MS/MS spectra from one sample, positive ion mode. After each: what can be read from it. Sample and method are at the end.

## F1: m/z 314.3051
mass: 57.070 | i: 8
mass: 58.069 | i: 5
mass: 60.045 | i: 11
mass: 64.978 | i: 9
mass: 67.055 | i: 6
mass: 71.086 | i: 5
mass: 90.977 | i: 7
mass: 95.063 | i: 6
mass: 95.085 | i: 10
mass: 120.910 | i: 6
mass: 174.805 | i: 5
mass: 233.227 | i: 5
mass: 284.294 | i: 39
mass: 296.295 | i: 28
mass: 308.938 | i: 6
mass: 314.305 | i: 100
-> Likely formula C19H39NO2 ([M+H]+, ion C19H40NO2+). RT 5.4 min.
Ranked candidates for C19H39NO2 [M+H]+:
  N-(hydroxymethyl)octadecanamide, CCCCCCCCCCCCCCCCCC(=O)NCO (0.16)
  not listed (0.84)
Peak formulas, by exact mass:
  57.070 = C4H9+
  60.045 = C2H6NO+
  67.055 = C5H7+
  71.086 = C5H11+
  95.085 = C7H11+
  233.227 = C17H29+
  284.294 = C18H38NO+
  296.295 = C19H38NO+
  314.305 = precursor

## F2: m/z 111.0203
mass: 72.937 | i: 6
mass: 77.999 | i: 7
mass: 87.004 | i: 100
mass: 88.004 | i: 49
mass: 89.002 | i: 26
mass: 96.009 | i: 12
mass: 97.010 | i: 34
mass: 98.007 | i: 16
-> Not annotated. RT 5.6 min.

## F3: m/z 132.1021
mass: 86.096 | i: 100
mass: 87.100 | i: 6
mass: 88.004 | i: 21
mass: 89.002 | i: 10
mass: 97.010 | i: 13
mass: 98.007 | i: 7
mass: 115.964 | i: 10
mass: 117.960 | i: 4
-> Likely formula C6H13NO2 ([M+H]+, ion C6H14NO2+). Likely class: Carboxylic acids and derivatives. RT 5.9 min.
Ranked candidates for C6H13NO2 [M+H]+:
  Leucine, CC(C)CC(N)C(=O)O (0.13)
  Isoleucine, CCC(C)C(N)C(=O)O (0.06)
  Norleucine, CCCCC(N)C(=O)O (0.04)
  not listed (0.77)
Peak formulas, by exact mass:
  86.096 = C5H12N+

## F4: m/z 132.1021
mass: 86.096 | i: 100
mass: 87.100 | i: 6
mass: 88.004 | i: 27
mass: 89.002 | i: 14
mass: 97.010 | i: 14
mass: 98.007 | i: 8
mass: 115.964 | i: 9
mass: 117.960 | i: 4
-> Likely formula C6H13NO2 ([M+H]+, ion C6H14NO2+). Likely class: Carboxylic acids and derivatives. RT 6.0 min.
Ranked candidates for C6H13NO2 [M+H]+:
  Leucine, CC(C)CC(N)C(=O)O (0.13)
  Isoleucine, CCC(C)C(N)C(=O)O (0.06)
  Norleucine, CCCCC(N)C(=O)O (0.04)
  not listed (0.77)
Peak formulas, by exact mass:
  86.096 = C5H12N+

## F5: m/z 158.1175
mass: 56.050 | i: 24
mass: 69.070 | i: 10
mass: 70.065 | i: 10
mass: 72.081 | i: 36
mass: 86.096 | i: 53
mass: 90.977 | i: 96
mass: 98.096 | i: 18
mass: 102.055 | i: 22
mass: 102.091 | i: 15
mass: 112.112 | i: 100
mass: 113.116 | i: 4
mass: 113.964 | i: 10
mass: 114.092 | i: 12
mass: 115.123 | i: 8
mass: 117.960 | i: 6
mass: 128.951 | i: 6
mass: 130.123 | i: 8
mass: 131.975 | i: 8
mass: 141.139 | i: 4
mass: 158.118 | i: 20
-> Likely formula C8H15NO2 ([M+H]+, ion C8H16NO2+). Likely class: Carboxylic acids and derivatives. RT 6.2 min.
Ranked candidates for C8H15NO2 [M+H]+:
  2-(ethenylamino)-4-methylpentanoic acid, C=CNC(CC(C)C)C(=O)O (0.11)
  2-methyl-4-(2-methylpropyl)-1,3-oxazolidin-5-one, CC(C)CC1NC(C)OC1=O (0.11)
  not listed (0.78)
Peak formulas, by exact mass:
  56.050 = C3H6N+
  69.070 = C5H9+
  70.065 = C4H8N+
  72.081 = C4H10N+
  86.096 = C5H12N+
  98.096 = C6H12N+
  102.055 = C4H8NO2+
  102.091 = C5H12NO+
  112.112 = C7H14N+
  114.092 = C6H12NO+
  130.123 = C7H16NO+
  158.118 = precursor

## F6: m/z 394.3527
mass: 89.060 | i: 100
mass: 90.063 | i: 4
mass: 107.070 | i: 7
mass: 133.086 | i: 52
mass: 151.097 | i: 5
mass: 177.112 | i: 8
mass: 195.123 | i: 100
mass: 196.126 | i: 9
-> Likely formula C21H44O5 ([M+NH4]+, ion C21H48NO5+). Likely class: Organooxygen compounds. RT 6.3 min.
Ranked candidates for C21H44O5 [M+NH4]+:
  2-[2-[2-(2-tridecoxyethoxy)ethoxy]ethoxy]ethanol, CCCCCCCCCCCCCOCCOCCOCCOCCO (0.13)
  2-[2-[2-(2-tridecan-7-yloxyethoxy)ethoxy]ethoxy]ethanol, CCCCCCC(CCCCCC)OCCOCCOCCOCCO (0.06)
  CCCCCCCCCCCC(C)OCCOCCOCCOCCO (in silico) (0.04)
  not listed (0.77)
Peak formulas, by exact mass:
  107.070 = C4H11O3+
  151.097 = C6H15O4+
  195.123 = C8H19O5+

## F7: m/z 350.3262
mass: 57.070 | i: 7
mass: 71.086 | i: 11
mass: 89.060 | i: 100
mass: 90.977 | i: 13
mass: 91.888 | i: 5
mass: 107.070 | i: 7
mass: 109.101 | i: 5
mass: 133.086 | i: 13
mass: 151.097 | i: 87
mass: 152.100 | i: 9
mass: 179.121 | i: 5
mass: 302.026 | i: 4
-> Likely formula C19H40O4 ([M+NH4]+, ion C19H44NO4+). Likely class: Organooxygen compounds. RT 6.3 min.
Ranked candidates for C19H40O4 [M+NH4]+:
  2-[2-(2-tridecoxyethoxy)ethoxy]ethanol, CCCCCCCCCCCCCOCCOCCOCCO (0.50)
  2-[2-(2-tridecan-2-yloxyethoxy)ethoxy]ethanol, CCCCCCCCCCCC(C)OCCOCCOCCO (0.09)
  not listed (0.41)
Peak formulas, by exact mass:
  57.070 = C4H9+
  71.086 = C5H11+
  107.070 = C4H11O3+
  109.101 = C8H13+
  151.097 = C6H15O4+

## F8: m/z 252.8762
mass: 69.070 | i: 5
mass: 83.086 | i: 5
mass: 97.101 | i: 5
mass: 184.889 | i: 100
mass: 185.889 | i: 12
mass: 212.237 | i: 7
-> Unknown. RT 6.5 min.

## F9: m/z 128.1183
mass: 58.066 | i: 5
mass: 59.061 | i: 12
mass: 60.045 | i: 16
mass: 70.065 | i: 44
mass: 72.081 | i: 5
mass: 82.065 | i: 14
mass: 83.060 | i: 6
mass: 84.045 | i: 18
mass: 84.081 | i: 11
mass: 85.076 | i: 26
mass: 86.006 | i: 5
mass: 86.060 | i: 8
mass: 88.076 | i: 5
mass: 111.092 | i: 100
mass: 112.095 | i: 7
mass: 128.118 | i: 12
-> Likely formula C6H13N3 ([M+H]+, ion C6H14N3+). RT 6.8 min.
Peak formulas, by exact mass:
  58.066 = C3H8N+
  59.061 = C2H7N2+
  70.065 = C4H8N+
  72.081 = C4H10N+
  82.065 = C5H8N+
  83.060 = C4H7N2+
  84.081 = C5H10N+
  85.076 = C4H9N2+
  111.092 = C6H11N2+
  128.118 = precursor

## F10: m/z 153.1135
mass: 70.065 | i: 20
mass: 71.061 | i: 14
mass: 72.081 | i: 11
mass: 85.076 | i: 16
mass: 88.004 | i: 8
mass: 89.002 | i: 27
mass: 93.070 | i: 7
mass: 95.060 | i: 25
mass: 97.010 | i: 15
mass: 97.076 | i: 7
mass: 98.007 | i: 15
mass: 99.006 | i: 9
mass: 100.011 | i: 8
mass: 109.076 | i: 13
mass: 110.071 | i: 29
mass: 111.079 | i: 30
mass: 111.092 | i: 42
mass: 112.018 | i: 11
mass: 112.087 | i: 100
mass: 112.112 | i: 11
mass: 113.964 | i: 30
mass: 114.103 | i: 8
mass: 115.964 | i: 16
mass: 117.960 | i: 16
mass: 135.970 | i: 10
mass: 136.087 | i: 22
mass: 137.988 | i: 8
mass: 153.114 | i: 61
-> The ion is C7H13N4+. RT 6.9 min.
Peak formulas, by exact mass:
  70.065 = C4H8N+
  71.061 = C3H7N2+
  72.081 = C4H10N+
  85.076 = C4H9N2+
  95.060 = C5H7N2+
  97.076 = C5H9N2+
  109.076 = C6H9N2+
  110.071 = C5H8N3+
  111.092 = C6H11N2+
  112.087 = C5H10N3+
  114.103 = C5H12N3+
  136.087 = C7H10N3+
  153.114 = precursor

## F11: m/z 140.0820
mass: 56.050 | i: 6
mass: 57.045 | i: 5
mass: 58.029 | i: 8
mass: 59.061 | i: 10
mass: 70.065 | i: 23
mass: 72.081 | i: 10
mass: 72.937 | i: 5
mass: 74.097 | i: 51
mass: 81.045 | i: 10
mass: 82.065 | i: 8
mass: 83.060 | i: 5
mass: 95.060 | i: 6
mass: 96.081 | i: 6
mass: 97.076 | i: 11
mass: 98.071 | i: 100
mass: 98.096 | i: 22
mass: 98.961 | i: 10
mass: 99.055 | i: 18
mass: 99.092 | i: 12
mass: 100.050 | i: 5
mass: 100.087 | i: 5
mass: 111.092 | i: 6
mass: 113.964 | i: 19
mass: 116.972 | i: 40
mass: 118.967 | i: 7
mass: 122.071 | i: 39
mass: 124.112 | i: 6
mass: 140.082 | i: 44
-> Likely formula C6H9N3O ([M+H]+, ion C6H10N3O+). RT 6.9 min.
Peak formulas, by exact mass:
  56.050 = C3H6N+
  57.045 = C2H5N2+
  58.029 = C2H4NO+
  59.061 = C2H7N2+
  70.065 = C4H8N+
  72.081 = C4H10N+
  81.045 = C4H5N2+
  82.065 = C5H8N+
  83.060 = C4H7N2+
  95.060 = C5H7N2+
  97.076 = C5H9N2+
  98.071 = C4H8N3+
  99.055 = C4H7N2O+
  100.050 = C3H6N3O+
  122.071 = C6H8N3+
  140.082 = precursor

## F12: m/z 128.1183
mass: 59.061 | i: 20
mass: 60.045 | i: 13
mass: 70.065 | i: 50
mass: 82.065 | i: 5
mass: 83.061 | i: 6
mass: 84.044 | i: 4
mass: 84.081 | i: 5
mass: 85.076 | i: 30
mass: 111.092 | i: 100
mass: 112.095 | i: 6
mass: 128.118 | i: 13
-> The ion is C6H14N3+. RT 7.0 min.
Ranked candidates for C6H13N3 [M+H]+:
  2-(2-methyl-4,5-dihydroimidazol-1-yl)ethanamine, CC1=NCCN1CCN (0.10)
  not listed (0.90)
Peak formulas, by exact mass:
  59.061 = C2H7N2+
  70.065 = C4H8N+
  82.065 = C5H8N+
  83.061 = C4H7N2+
  84.081 = C5H10N+
  85.076 = C4H9N2+
  111.092 = C6H11N2+
  128.118 = precursor

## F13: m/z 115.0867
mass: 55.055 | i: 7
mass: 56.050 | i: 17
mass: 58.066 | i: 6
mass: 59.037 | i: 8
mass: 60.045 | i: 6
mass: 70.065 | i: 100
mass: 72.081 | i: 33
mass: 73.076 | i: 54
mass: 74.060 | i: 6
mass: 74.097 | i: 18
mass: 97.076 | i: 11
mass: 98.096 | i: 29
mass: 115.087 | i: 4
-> Likely formula C5H10N2O ([M+H]+, ion C5H11N2O+). RT 7.0 min.
Ranked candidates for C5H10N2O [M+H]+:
  N'-prop-1-en-2-ylacetohydrazide, C=C(C)NNC(C)=O (0.08)
  N'-[(E)-prop-1-enyl]acetohydrazide, CC=CNNC(C)=O (0.06)
  not listed (0.86)
Peak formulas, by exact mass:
  55.055 = C4H7+
  56.050 = C3H6N+
  58.066 = C3H8N+
  60.045 = C2H6NO+
  70.065 = C4H8N+
  72.081 = C4H10N+
  73.076 = C3H9N2+
  74.060 = C3H8NO+
  97.076 = C5H9N2+
  115.087 = precursor

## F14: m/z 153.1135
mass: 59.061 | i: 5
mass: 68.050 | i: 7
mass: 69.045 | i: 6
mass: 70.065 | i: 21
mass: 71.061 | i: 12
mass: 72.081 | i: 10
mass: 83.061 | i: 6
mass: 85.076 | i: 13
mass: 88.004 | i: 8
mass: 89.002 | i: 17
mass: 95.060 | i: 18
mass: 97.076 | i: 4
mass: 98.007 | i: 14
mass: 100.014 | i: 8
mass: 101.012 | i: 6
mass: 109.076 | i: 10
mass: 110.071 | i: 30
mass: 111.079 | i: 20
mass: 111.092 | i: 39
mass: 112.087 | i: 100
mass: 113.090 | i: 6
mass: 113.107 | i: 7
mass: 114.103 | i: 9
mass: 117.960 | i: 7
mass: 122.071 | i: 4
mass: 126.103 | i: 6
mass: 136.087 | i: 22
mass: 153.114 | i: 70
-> The ion is C7H13N4+. RT 7.0 min.
Peak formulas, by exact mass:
  59.061 = C2H7N2+
  68.050 = C4H6N+
  69.045 = C3H5N2+
  70.065 = C4H8N+
  71.061 = C3H7N2+
  72.081 = C4H10N+
  83.061 = C4H7N2+
  85.076 = C4H9N2+
  95.060 = C5H7N2+
  97.076 = C5H9N2+
  109.076 = C6H9N2+
  110.071 = C5H8N3+
  111.092 = C6H11N2+
  112.087 = C5H10N3+
  113.107 = C6H13N2+
  114.103 = C5H12N3+
  122.071 = C6H8N3+
  126.103 = C6H12N3+
  136.087 = C7H10N3+
  153.114 = precursor

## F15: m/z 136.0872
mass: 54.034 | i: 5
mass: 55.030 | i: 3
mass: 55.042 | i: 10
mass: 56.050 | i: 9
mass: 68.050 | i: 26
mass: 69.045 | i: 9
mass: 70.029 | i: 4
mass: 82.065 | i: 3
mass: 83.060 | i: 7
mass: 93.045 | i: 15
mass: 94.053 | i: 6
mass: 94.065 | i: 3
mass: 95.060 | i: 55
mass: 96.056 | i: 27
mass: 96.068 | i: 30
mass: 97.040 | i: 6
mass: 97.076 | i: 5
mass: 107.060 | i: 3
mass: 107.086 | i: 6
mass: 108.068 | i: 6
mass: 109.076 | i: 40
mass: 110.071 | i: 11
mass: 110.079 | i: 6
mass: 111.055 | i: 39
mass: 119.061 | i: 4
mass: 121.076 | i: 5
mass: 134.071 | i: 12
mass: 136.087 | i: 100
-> The ion is C7H10N3+. RT 7.1 min.
Peak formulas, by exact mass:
  54.034 = C3H4N+
  55.030 = C2H3N2+
  56.050 = C3H6N+
  68.050 = C4H6N+
  69.045 = C3H5N2+
  82.065 = C5H8N+
  83.060 = C4H7N2+
  93.045 = C5H5N2+
  94.053 = C5H6N2+•
  94.065 = C6H8N+
  95.060 = C5H7N2+
  96.056 = C4H6N3+
  97.076 = C5H9N2+
  107.060 = C6H7N2+
  108.068 = C6H8N2+•
  109.076 = C6H9N2+
  110.071 = C5H8N3+
  119.061 = C7H7N2+
  136.087 = precursor

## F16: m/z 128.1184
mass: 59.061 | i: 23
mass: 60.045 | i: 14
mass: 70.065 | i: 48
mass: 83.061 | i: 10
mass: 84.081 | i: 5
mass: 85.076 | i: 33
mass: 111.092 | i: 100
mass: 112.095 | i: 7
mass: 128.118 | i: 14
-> The ion is C6H14N3+. RT 7.1 min.
Ranked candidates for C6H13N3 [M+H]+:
  2-(2-methyl-4,5-dihydroimidazol-1-yl)ethanamine, CC1=NCCN1CCN (0.10)
  not listed (0.90)
Peak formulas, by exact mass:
  59.061 = C2H7N2+
  70.065 = C4H8N+
  83.061 = C4H7N2+
  84.081 = C5H10N+
  85.076 = C4H9N2+
  111.092 = C6H11N2+
  128.118 = precursor

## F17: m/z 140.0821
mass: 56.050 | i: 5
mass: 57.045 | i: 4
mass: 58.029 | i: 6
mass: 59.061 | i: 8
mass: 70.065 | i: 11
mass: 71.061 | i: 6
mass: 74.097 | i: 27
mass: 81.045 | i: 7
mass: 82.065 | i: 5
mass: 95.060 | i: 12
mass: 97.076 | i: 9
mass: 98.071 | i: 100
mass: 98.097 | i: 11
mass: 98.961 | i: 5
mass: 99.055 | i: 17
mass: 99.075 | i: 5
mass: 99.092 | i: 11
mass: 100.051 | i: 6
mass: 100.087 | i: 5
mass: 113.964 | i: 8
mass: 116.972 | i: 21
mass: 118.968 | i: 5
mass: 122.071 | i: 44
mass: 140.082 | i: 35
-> Likely formula C6H9N3O ([M+H]+, ion C6H10N3O+). RT 7.1 min.
Peak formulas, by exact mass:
  56.050 = C3H6N+
  57.045 = C2H5N2+
  58.029 = C2H4NO+
  59.061 = C2H7N2+
  70.065 = C4H8N+
  71.061 = C3H7N2+
  81.045 = C4H5N2+
  82.065 = C5H8N+
  95.060 = C5H7N2+
  97.076 = C5H9N2+
  98.071 = C4H8N3+
  99.055 = C4H7N2O+
  100.051 = C3H6N3O+
  122.071 = C6H8N3+
  140.082 = precursor

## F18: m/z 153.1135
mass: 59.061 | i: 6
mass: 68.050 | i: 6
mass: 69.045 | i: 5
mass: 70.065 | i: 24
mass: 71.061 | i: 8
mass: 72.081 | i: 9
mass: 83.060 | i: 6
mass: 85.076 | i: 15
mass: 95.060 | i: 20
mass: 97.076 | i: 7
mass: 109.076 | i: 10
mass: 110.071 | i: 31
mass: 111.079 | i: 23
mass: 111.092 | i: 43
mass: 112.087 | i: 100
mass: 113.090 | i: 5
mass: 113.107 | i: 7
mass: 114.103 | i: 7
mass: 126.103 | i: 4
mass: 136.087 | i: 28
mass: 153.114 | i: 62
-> The ion is C7H13N4+. RT 7.2 min.
Peak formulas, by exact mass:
  59.061 = C2H7N2+
  68.050 = C4H6N+
  69.045 = C3H5N2+
  70.065 = C4H8N+
  71.061 = C3H7N2+
  72.081 = C4H10N+
  83.060 = C4H7N2+
  85.076 = C4H9N2+
  95.060 = C5H7N2+
  97.076 = C5H9N2+
  109.076 = C6H9N2+
  110.071 = C5H8N3+
  111.092 = C6H11N2+
  112.087 = C5H10N3+
  113.107 = C6H13N2+
  114.103 = C5H12N3+
  126.103 = C6H12N3+
  136.087 = C7H10N3+
  153.114 = precursor

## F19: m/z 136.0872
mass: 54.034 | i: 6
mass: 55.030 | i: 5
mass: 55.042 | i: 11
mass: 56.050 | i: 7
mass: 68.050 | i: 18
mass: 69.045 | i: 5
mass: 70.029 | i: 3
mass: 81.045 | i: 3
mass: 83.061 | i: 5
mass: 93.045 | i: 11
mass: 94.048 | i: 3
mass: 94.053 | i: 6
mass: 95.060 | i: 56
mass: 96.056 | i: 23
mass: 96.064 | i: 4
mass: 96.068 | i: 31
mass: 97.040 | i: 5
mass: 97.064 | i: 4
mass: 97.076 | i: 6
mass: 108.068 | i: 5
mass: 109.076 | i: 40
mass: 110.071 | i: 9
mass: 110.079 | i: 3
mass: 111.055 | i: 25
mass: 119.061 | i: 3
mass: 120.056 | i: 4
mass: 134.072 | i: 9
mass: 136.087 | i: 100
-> The ion is C7H10N3+. RT 7.2 min.
Peak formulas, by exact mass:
  54.034 = C3H4N+
  55.030 = C2H3N2+
  56.050 = C3H6N+
  68.050 = C4H6N+
  69.045 = C3H5N2+
  81.045 = C4H5N2+
  83.061 = C4H7N2+
  93.045 = C5H5N2+
  94.053 = C5H6N2+•
  95.060 = C5H7N2+
  96.056 = C4H6N3+
  97.076 = C5H9N2+
  109.076 = C6H9N2+
  110.071 = C5H8N3+
  119.061 = C7H7N2+
  120.056 = C6H6N3+
  136.087 = precursor

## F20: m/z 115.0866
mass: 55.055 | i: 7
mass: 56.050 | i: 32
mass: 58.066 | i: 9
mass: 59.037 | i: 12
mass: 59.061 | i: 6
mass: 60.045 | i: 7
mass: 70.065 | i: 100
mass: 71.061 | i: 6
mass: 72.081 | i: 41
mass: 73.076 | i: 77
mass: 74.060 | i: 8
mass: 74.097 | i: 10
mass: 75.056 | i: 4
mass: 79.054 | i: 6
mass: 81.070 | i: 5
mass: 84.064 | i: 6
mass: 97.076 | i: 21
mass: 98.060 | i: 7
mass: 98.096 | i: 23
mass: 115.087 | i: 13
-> Likely formula C5H10N2O ([M+H]+, ion C5H11N2O+). RT 7.2 min.
Peak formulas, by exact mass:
  55.055 = C4H7+
  56.050 = C3H6N+
  58.066 = C3H8N+
  59.061 = C2H7N2+
  60.045 = C2H6NO+
  70.065 = C4H8N+
  71.061 = C3H7N2+
  72.081 = C4H10N+
  73.076 = C3H9N2+
  74.060 = C3H8NO+
  75.056 = C2H7N2O+
  97.076 = C5H9N2+
  98.060 = C5H8NO+
  115.087 = precursor

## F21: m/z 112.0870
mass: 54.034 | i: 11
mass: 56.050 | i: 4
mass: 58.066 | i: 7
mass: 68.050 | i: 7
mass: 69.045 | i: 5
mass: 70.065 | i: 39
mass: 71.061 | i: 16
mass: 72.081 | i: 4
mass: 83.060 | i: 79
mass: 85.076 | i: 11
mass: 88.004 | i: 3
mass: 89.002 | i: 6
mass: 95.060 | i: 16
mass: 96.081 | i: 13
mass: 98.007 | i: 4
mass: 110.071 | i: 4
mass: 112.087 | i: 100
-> The ion is C5H10N3+. RT 7.2 min.
Peak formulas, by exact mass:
  54.034 = C3H4N+
  56.050 = C3H6N+
  58.066 = C3H8N+
  68.050 = C4H6N+
  69.045 = C3H5N2+
  70.065 = C4H8N+
  71.061 = C3H7N2+
  72.081 = C4H10N+
  83.060 = C4H7N2+
  85.076 = C4H9N2+
  95.060 = C5H7N2+
  112.087 = precursor

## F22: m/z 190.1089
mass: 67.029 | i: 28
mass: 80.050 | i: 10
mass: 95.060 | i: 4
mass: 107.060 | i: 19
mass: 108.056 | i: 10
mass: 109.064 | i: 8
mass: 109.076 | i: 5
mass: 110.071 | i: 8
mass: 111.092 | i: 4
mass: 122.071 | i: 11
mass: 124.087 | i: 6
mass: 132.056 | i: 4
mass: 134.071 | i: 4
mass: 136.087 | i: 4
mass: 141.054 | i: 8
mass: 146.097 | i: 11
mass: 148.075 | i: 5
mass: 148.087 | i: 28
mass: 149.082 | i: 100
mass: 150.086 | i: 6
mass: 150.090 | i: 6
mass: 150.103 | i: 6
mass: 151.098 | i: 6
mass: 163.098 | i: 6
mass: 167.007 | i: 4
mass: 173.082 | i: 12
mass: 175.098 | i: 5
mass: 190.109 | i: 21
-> The ion is C9H12N5+. RT 7.3 min.
Peak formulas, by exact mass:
  67.029 = C3H3N2+
  80.050 = C5H6N+
  95.060 = C5H7N2+
  107.060 = C6H7N2+
  108.056 = C5H6N3+
  109.076 = C6H9N2+
  110.071 = C5H8N3+
  122.071 = C6H8N3+
  124.087 = C6H10N3+
  132.056 = C7H6N3+
  134.071 = C7H8N3+
  136.087 = C7H10N3+
  148.087 = C8H10N3+
  149.082 = C7H9N4+
  150.103 = C8H12N3+
  151.098 = C7H11N4+
  163.098 = C8H11N4+
  173.082 = C9H9N4+
  190.109 = precursor

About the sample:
Organism or sample type: Prevotella disiens
Mass spectrometer: Q Exactive
Study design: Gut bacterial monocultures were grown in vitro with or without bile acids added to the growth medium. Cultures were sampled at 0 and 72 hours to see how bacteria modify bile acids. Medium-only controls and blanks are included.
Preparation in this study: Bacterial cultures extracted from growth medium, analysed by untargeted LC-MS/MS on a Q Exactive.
This injection: time: 72 h; treatment: no bile acids (control); strain: G000613345 | Prevotella disiens A022; material: bacterial culture
Data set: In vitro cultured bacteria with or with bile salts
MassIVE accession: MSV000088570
